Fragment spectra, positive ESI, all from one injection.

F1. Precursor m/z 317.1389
105.0335 (39, C7H5O+), 119.0502 (11, C8H7O+), 121.0648 (11, C8H9O+), 123.0444 (10, C7H7O2+), 129.0702 (17, C10H9+), 137.0596 (83, C8H9O2+), 147.0438 (14, C9H7O2+), 149.0602 (100, C9H9O2+), 150.0641 (15), 151.0758 (23, C9H11O2+), 157.0665 (14), 161.0607 (10, C10H9O2+), 165.0697 (14, C13H9+), 175.0765 (24, C11H11O2+), 193.0661 (16), 195.0795 (13, C14H11O+), 210.0704 (10), 211.0742 (17, C14H11O2+), 221.0604 (16, C15H9O2+), 221.0965 (13, C16H13O+), 225.0891 (18), 239.0688 (16), 240.0758 (11), 253.0864 (16, C16H13O3+), 253.1243 (15), 256.0734 (11, C15H12O4+•), 258.0883 (14, C15H14O4+•), 271.0962 (28, C16H15O4+)
Assignment: Likely formula C18H20O5 ([M+H]+, ion C18H21O5+). Estimated probability 0.98. Retention 3.5 min.

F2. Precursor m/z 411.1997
133.1001 (4), 203.0526 (100, C6H12NaO6+), 204.0580 (7), 237.0306 (3), 409.1834 (16), 411.1985 (83, C19H32NaO8+ precursor)
Assignment: Likely formula C19H32O8 ([M+Na]+, ion C19H32NaO8+). Estimated probability 0.91. Retention 3.6 min.

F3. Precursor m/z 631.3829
109.1022 (21, C8H13+), 121.1016 (25, C9H13+), 133.1005 (33, C10H13+), 135.1175 (20, C10H15+), 145.1011 (24, C11H13+), 159.1171 (35, C12H15+), 161.1333 (21, C12H17+), 173.1335 (27, C13H17+), 175.1483 (33, C13H19+), 185.1323 (37, C14H17+), 187.1477 (49, C14H19+), 189.1624 (35), 199.1487 (46, C15H19+), 201.1636 (73, C15H21+), 203.1446 (47), 205.1580 (22, C14H21O+), 213.1643 (29, C16H21+), 217.1578 (26, C15H21O+), 219.1715 (35), 249.1488 (34, C15H21O3+), 267.2097 (20, C20H27+), 405.3148 (100, C29H41O+), 406.3202 (33), 407.3286 (38, C29H43O+), 423.3268 (51, C29H43O2+), 433.3117 (25, C30H41O2+), 451.3194 (42, C30H43O3+), 469.3322 (40, C30H45O4+)
Assignment: The ion is C36H55O9+. Estimated probability 0.97. Retention 4.4 min.

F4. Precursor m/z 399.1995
185.0413 (23, C6H10NaO5+), 237.1459 (100, C12H22NaO3+), 238.1478 (16), 253.1095 (6), 259.1216 (4), 271.1200 (8), 272.1252 (4), 399.1964 (31, C18H32NaO8+ precursor)
Assignment: Likely formula C18H32O8 ([M+Na]+, ion C18H32NaO8+). Class: Fatty Acyls. Estimated probability 0.99. Retention 4.5 min.

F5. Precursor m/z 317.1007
105.0336 (47, C7H5O+), 136.0173 (3), 149.0595 (100, C9H9O2+), 150.0638 (9), 164.0054 (4), 182.0204 (5), 183.0273 (3), 194.9424 (3), 197.0449 (28, C9H9O5+)
Assignment: Likely formula C17H16O6 ([M+H]+, ion C17H17O6+). Estimated probability 0.97. Retention 5.4 min.

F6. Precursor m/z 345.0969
287.0547 (3, C15H11O6+), 312.0629 (21, C17H12O6+•), 313.0659 (3), 315.0499 (100, C16H11O7+), 316.0534 (16), 330.0734 (18, C17H14O7+•), 345.0970 (36, C18H17O7+ precursor)
Assignment: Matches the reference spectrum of Nevadensin. Formula C18H16O7, ion [M+H]+, structure COc1ccc(-c2cc(=O)c3c(O)c(OC)c(O)c(OC)c3o2)cc1. Retention 5.8 min.

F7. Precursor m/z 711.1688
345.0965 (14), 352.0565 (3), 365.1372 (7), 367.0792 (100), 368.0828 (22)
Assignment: The ion is C36H32NaO14+. Estimated probability 0.94. Retention 5.8 min.

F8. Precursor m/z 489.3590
107.0832 (10), 119.0850 (21, C9H11+), 121.1024 (11), 131.0833 (15), 133.1012 (15, C10H13+), 135.1167 (17, C10H15+), 147.1176 (100, C11H15+), 148.1229 (10), 149.1357 (10), 159.1181 (12), 161.1326 (15, C12H17+), 175.1489 (16, C13H19+), 177.1644 (25, C13H21+), 187.1473 (53, C14H19+), 188.1503 (10), 189.1640 (57, C14H21+), 201.1638 (89, C15H21+), 202.1656 (14), 205.1610 (81), 206.1663 (12), 207.1753 (16, C14H23O+), 219.1771 (23), 353.2864 (16, C25H37O+), 407.3327 (35, C29H43O+), 408.3333 (11), 425.3380 (19), 426.3469 (13, C29H46O2+•), 453.3374 (18, C30H45O3+)
Assignment: [M+H]+ of C30H48O5: euscaphic acid, CC1CCC2(C(=O)O)CCC3(C)C(=CCC4C5(C)CC(O)C(O)C(C)(C)C5CCC43C)C2C1(C)O, or an isomer much like it. Estimated probability 0.93. Retention 6.3 min.
Chance of each structure for C30H48O5 [M+H]+: euscaphic acid, CC1CCC2(C(=O)O)CCC3(C)C(=CCC4C5(C)CC(O)C(O)C(C)(C)C5CCC43C)C2C1(C)O (0.32); arjunic acid, CC1(C)CCC2(C(=O)O)CCC3(C)C(=CCC4C5(C)CC(O)C(O)C(C)(C)C5CCC43C)C2C1O (0.07); CC(C(=O)O)C1(O)CCC2C3=CCC4C5(C)CC(O)C(O)C(C)(C)C5CCC4(C)C3(C)CCC21C (0.04); CC1(C)CCC2(C(=O)O)CCC3(C)C(=CCC4C5(C)CC(O)C(O)C(C)(C)C5CCC43C)C2(O)C1 (0.04); other (0.53)

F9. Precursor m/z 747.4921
87.0446 (8, C4H7O2+), 148.9977 (100, C2H7NaO4P+), 167.0052 (6), 184.0743 (10, C9H12O4+•), 417.2455 (8), 467.2489 (11), 475.3003 (6), 573.4856 (12), 574.4879 (7), 599.5027 (23), 600.5081 (13), 601.5038 (5), 603.5365 (15), 604.5477 (9), 618.4592 (12), 619.4738 (11), 621.4822 (59), 622.4904 (35), 623.5006 (9, C39H68NaO4+), 625.5178 (5, C39H70NaO4+), 649.4126 (5), 709.3810 (5), 744.4705 (9), 745.4897 (9), 747.4972 (63, C41H73NaO8P+ precursor)
Assignment: Likely formula C41H73O8P ([M+Na]+, ion C41H73NaO8P+). Class: Glycerophospholipids. Estimated probability 0.94. Retention 10.3 min.
Chance of each structure for C41H73O8P [M+Na]+: CCCCCC=CCC=CCCCCCCCC(=O)OCC(COP(=O)(O)OCC)OC(=O)CCCCCCCC=CCC=CCCCCC (0.30); CCCC=CCC=CCCCCCCCC(=O)OCC(COP(=O)(O)OCC)OC(=O)CCCCCCCCCC=CCC=CCCCCC (0.07); CCCCC=CCC=CCCCCCCCC(=O)OCC(COP(=O)(O)OCC)OC(=O)CCCCCCCC=CCC=CCCCCCC (0.03); other (0.60)

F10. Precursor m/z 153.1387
95.0639 (3), 96.0815 (11, C6H10N+), 109.0772 (3, C6H9N2+), 111.0932 (5), 124.0877 (3), 125.1078 (13, C7H13N2+), 135.0920 (4), 136.0990 (4), 138.1170 (3), 151.1238 (3), 153.1383 (100, C9H17N2+ precursor)
Assignment: The ion is C9H17N2+. Estimated probability 1.00. Retention 13.2 min.

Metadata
Source given for the study: food metagenome
Instrument: maXis
Sample metadata: food category: food_source_plant; method: C18 reverse phase UHPLC, ESI positive, Bruker maXis impact HD; setting: solid material, frozen; extract: ethanol-water (19:1); material: Basil_raw
Project: GFOP - Food - Beverage - Data set 1
MassIVE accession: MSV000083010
